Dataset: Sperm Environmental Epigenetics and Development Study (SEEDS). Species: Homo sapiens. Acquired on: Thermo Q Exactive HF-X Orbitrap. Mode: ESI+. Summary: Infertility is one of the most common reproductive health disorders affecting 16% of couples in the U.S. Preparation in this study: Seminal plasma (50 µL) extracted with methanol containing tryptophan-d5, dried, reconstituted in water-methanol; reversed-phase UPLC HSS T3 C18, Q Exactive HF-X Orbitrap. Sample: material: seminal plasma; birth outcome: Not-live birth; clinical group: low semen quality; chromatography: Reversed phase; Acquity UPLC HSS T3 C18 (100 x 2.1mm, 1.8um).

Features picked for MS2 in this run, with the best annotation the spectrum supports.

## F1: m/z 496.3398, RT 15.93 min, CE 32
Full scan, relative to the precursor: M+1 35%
VERY STRONG, 50-100%	104.107 [C5H14NO+] / 184.073 [C5H15NO4P+] / 496.334
MEDIUM, 5-20%	86.097 [C5H12N+] / 125.001 [C2H6O4P+] / 453.891 / 478.335
-> lysophosphatidylcholine; LPC 16:0; C24H50NO7P; [M+H]+.

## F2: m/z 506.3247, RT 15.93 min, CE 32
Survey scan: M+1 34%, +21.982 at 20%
VERY STRONG, 50-100%	365.305 [C23H41O3+]
MEDIUM, 5-20%	69.070 [C5H9+] / 80.948 / 81.070 [C6H9+] / 95.086 [C7H11+] / 123.024
WEAK, 0-5%	55.055 [C4H7+] / 67.055 [C5H7+] / 82.945 / 109.102 / 463.215
-> Lipid: LPE 20:2 (C25H48NO7P, [M+H]+).

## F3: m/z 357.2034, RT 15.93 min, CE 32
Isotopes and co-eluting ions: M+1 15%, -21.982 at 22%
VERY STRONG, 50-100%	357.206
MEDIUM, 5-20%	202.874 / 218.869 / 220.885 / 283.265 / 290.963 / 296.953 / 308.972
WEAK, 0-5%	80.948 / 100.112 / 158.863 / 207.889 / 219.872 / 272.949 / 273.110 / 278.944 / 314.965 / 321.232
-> No confident match or formula.
